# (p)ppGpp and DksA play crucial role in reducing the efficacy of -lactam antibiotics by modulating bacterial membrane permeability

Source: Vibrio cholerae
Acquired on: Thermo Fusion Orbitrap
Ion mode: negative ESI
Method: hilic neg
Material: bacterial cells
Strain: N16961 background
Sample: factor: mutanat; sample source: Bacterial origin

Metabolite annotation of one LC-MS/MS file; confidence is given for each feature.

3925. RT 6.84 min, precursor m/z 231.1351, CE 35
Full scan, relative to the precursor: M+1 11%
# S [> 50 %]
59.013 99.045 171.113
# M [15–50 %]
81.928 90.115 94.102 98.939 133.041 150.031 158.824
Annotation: The ion is C10H19N2O4-. Estimated probability 0.93.
Annotated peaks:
59.013 C2H3O2- (C8H16N2O2 lost)
99.045 C5H7O2- (C5H12N2O2 lost)
133.041 C7H5N2O- (C3H14O3 lost)
171.113 C8H15N2O2- (C2H4O2 lost)

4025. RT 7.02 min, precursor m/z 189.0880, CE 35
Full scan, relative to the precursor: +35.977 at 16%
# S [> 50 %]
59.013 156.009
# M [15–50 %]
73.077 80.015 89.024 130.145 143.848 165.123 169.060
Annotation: The ion is C7H13N2O4-. Estimated probability 0.93.
Annotated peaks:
59.013 C2H3O2- (C5H10N2O2 lost)
73.077 C3H9N2- (C4H4O4 lost)
80.015 C4H2NO- (C3H11NO3 lost)
89.024 C3H5O3- (C4H8N2O lost)

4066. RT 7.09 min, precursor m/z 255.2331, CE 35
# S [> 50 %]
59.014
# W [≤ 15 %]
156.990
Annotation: Likely formula C16H32O2 ([M-H]-, ion C16H31O2-). Class: Fatty Acyls. Estimated probability 0.94.
Chance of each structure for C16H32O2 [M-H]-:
Palmitic acid, CCCCCCCCCCCCCCCC(=O)O: 0.30
Tetradecyl acetate, CCCCCCCCCCCCCCOC(C)=O: 0.07
none of these: 0.63
Annotated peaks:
59.014 C2H3O2- (C14H28 lost)

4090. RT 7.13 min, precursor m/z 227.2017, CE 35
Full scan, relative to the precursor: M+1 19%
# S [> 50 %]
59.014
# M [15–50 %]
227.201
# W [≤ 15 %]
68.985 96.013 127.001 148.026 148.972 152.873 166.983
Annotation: Likely formula C14H28O2 ([M-H]-, ion C14H27O2-). Estimated probability 0.93.
Chance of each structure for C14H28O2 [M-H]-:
Dodecyl acetate, CCCCCCCCCCCCOC(C)=O: 0.11
Myristic acid, CCCCCCCCCCCCCC(=O)O: 0.10
none of these: 0.79
Annotated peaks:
59.014 C2H3O2- (C12H24 lost)
227.201 precursor

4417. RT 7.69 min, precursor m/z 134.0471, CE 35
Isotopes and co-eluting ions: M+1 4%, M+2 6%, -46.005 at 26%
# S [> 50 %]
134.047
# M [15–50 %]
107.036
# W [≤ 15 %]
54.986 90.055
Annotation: The ion is C5H4N5-. Estimated probability 0.98.
Annotated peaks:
107.036 C4H3N4- (HCN lost)
134.047 precursor

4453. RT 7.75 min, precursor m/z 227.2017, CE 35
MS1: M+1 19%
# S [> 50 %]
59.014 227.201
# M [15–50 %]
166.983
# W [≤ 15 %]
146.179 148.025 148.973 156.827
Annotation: Likely formula C14H28O2 ([M-H]-, ion C14H27O2-). Estimated probability 0.93.
Chance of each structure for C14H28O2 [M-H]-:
Dodecyl acetate, CCCCCCCCCCCCOC(C)=O: 0.11
Myristic acid, CCCCCCCCCCCCCC(=O)O: 0.10
none of these: 0.79
Annotated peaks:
59.014 C2H3O2- (C12H24 lost)
227.201 precursor

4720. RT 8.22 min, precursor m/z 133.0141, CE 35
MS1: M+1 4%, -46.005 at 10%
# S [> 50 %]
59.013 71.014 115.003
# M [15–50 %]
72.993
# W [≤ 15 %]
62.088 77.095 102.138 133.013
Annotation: The ion is C4H5O5-. Estimated probability 1.00.
Annotated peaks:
59.013 C2H3O2- (C2H2O3 lost)
71.014 C3H3O2- (CH2O3 lost)
72.993 C2HO3- (C2H4O2 lost)
115.003 C4H3O4- (H2O lost)
133.013 precursor

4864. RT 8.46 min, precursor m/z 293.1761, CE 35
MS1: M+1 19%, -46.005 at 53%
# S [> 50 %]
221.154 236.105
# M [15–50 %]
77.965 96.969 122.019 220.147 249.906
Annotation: The ion is C17H25O4-. Estimated probability 1.00.
Annotated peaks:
220.147 C14H20O2-•
221.154 C14H21O2- (C3H4O2 lost)
236.105 C13H16O4-•

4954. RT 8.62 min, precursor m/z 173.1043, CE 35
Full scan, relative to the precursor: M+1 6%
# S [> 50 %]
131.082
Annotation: Arginine, NC(N)=NCCCC(N)C(=O)O; C6H14N4O2, [M-H]-. No standard was run. Estimated probability 0.92.
Chance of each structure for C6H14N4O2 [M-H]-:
Arginine, NC(N)=NCCCC(N)C(=O)O: 0.92
none of these: 0.08
Annotated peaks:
131.082 C5H11N2O2- (CH2N2 lost)

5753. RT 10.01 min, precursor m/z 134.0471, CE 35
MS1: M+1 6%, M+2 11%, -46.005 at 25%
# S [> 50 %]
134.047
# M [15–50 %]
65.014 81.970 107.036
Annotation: The ion is C5H4N5-. Estimated probability 1.00.
Annotated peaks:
65.014 C3HN2- (C2H3N3 lost)
107.036 C4H3N4- (HCN lost)
134.047 precursor

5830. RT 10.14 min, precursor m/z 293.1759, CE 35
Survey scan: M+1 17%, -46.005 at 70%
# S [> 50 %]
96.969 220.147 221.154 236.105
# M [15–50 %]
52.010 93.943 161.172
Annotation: The ion is C17H25O4-. Estimated probability 1.00.
Annotated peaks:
220.147 C14H20O2-•
221.154 C14H21O2- (C3H4O2 lost)
236.105 C13H16O4-•

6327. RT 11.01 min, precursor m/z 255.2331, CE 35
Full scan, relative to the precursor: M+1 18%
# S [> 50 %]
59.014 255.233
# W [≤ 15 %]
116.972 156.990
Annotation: Likely formula C16H32O2 ([M-H]-, ion C16H31O2-). Estimated probability 0.94.
Chance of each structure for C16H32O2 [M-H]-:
Palmitic acid, CCCCCCCCCCCCCCCC(=O)O: 0.30
Tetradecyl acetate, CCCCCCCCCCCCCCOC(C)=O: 0.07
none of these: 0.63
Annotated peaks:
59.014 C2H3O2- (C14H28 lost)
255.233 precursor

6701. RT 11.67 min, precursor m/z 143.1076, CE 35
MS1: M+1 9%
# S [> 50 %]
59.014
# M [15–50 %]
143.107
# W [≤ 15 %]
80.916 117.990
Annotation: Likely formula C8H16O2 ([M-H]-, ion C8H15O2-). Estimated probability 0.95.
Chance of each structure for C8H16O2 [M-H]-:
Hexyl acetate, CCCCCCOC(C)=O: 0.25
none of these: 0.75
Annotated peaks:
59.014 C2H3O2- (C6H12 lost)
143.107 precursor

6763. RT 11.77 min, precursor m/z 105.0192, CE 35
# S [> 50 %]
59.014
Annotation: The ion is C3H5O4-. Estimated probability 0.96.
Annotated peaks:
59.014 C2H3O2- (CH2O2 lost)

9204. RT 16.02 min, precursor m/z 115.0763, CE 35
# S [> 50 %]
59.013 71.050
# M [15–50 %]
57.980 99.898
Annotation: The ion is C6H11O2-. Estimated probability 0.97.
Annotated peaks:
59.013 C2H3O2- (C4H8 lost)
71.050 C4H7O- (C2H4O lost)

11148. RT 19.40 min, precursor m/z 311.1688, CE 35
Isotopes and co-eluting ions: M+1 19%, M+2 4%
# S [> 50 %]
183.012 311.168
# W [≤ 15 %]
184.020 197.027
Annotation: Likely formula C17H28O3S ([M-H]-, ion C17H27O3S-). Class: Benzene and substituted derivatives. Estimated probability 0.99.
Chance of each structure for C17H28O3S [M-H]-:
4-undecan-3-ylbenzenesulfonic acid, CCCCCCCCC(CC)c1ccc(S(=O)(=O)O)cc1: 0.13
4-undecan-6-ylbenzenesulfonic acid, CCCCCC(CCCCC)c1ccc(S(=O)(=O)O)cc1: 0.11
C11-LAS, CCCCCCC(CCCC)c1ccc(S(=O)(=O)O)cc1: 0.07
4-undecan-2-ylbenzenesulfonic acid, CCCCCCCCCC(C)c1ccc(S(=O)(=O)O)cc1: 0.07
none of these: 0.62
Annotated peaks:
183.012 C8H7O3S- (C9H20 lost)
184.020 C8H8O3S-•
311.168 precursor

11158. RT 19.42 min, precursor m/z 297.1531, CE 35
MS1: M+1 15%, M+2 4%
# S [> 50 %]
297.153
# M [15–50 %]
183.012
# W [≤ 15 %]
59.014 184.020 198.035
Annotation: Likely formula C16H26O3S ([M-H]-, ion C16H25O3S-). Class: Benzene and substituted derivatives. Estimated probability 0.98.
Chance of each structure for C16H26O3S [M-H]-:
4-decan-3-ylbenzenesulfonic acid, CCCCCCCC(CC)c1ccc(S(=O)(=O)O)cc1: 0.09
4-decan-2-ylbenzenesulfonic acid, CCCCCCCCC(C)c1ccc(S(=O)(=O)O)cc1: 0.07
4-decylbenzenesulfonic acid, CCCCCCCCCCc1ccc(S(=O)(=O)O)cc1: 0.05
4-decan-5-ylbenzenesulfonic acid, CCCCCC(CCCC)c1ccc(S(=O)(=O)O)cc1: 0.04
C10-LAS, CCCCCCC(CCC)c1ccc(S(=O)(=O)O)cc1: 0.04
none of these: 0.71
Annotated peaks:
59.014 C2H3O2-
183.012 C8H7O3S- (C8H18 lost)
184.020 C8H8O3S-•
297.153 precursor

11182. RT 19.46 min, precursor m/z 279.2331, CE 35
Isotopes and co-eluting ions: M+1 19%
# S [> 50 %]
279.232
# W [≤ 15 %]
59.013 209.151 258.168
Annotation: The ion is C18H31O2-. Estimated probability 0.90.
Annotated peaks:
59.013 C2H3O2-
279.232 precursor

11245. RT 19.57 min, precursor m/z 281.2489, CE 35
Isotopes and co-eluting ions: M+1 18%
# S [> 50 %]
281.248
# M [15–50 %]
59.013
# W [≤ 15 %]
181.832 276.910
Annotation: The ion is C18H33O2-. Estimated probability 0.91.
Chance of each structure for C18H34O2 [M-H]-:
11E-Hexadecenyl acetate, CCCCC=CCCCCCCCCCCOC(C)=O: 0.09
7-Hexadecenyl acetate, CCCCCCCCC=CCCCCCCOC(C)=O: 0.06
9E-hexadecenyl acetate, CCCCCCC=CCCCCCCCCOC(C)=O: 0.03
none of these: 0.82
Annotated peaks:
59.013 C2H3O2-
281.248 precursor
